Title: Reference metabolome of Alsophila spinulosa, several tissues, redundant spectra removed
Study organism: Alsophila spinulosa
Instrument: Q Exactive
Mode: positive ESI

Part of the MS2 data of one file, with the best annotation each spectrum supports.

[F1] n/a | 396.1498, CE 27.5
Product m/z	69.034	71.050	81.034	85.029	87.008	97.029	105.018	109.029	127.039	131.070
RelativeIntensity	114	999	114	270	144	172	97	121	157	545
annotation	C4H5O+	C4H7O+	C5H5O+	C4H5O2+	C3H3O3+	C5H5O2+	C3H5O4+	C6H5O2+	C6H7O3+	C6H11O3+
Result: C15H26NO11+; most likely C15H22O11 as [M+NH4]+. No structure assigned. (p = 0.93)

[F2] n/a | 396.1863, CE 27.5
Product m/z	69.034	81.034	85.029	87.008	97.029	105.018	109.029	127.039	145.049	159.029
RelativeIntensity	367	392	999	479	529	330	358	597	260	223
annotation	C4H5O+	C5H5O+	C4H5O2+	C3H3O3+	C5H5O2+	C3H5O4+	C6H5O2+	C6H7O3+	C6H9O4+	C6H7O5+
Result: C16H30NO10+; most likely C16H26O10 as [M+NH4]+. No structure assigned. (p = 0.99).
Possible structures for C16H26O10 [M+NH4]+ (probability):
  CCCCCCC(=O)OC1OC(COC(=O)CC(=O)O)C(O)C(O)C1O (in silico) 0.17
  something else 0.83

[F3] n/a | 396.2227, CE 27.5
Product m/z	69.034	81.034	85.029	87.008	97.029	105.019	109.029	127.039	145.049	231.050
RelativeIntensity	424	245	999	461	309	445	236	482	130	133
annotation	C4H5O+	C5H5O+	C4H5O2+	C3H3O3+	C5H5O2+	C3H5O4+	C6H5O2+	C6H7O3+	C6H9O4+	-
Result: C17H34NO9+; most likely C17H30O9 as [M+NH4]+. No structure assigned. Class: Fatty Acyls. (p = 0.97).
Possible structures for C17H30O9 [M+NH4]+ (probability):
  CCCCCCCCOC1OC(COC(=O)CC(=O)O)C(O)C(O)C1O (in silico) 0.17
  something else 0.83

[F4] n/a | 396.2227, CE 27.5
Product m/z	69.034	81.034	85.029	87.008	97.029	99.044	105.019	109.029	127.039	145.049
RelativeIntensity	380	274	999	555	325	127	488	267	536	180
annotation	C4H5O+	C5H5O+	C4H5O2+	C3H3O3+	C5H5O2+	C5H7O2+	C3H5O4+	C6H5O2+	C6H7O3+	C6H9O4+
Result: C17H34NO9+; most likely C17H30O9 as [M+NH4]+. No structure assigned. Class: Fatty Acyls. (p = 0.98).
Possible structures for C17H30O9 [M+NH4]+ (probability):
  CCCCCCCCOC1OC(COC(=O)CC(=O)O)C(O)C(O)C1O (in silico) 0.17
  something else 0.83

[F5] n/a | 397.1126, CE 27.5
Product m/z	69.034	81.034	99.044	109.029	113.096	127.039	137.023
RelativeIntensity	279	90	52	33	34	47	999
annotation	C4H5O+	C5H5O+	C5H7O2+	-	-	C6H7O3+	C7H5O3+
Result: The ion is C18H21O10+. (p = 0.96)

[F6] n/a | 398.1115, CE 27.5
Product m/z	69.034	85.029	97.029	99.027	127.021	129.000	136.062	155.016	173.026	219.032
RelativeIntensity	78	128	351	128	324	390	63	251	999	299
annotation	C4H5O+	C4H5O2+	C5H5O2+	C5H7S+	C6H7OS+	C5H5O2S+	-	C7H7O2S+	C7H9O3S+	C8H11O5S+
Result: Precursor ion composition C14H24NO10S+; no structure assigned.

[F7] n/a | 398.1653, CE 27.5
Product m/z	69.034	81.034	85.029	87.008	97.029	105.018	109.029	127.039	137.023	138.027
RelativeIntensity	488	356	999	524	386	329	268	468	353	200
annotation	C4H5O+	C5H5O+	C4H5O2+	C3H3O3+	C5H5O2+	C3H5O4+	C6H5O2+	C6H7O3+	C7H5O3+	-
Result: C15H28NO11+; most likely C15H24O11 as [M+NH4]+. No structure assigned. (p = 0.95)

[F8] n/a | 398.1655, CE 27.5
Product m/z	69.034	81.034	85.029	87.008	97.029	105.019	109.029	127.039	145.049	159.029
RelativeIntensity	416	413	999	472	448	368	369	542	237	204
annotation	C4H5O+	C5H5O+	C4H5O2+	C3H3O3+	C5H5O2+	C3H5O4+	C6H5O2+	C6H7O3+	C6H9O4+	C6H7O5+
Result: C15H28NO11+; most likely C15H24O11 as [M+NH4]+. No structure assigned. (p = 0.95)
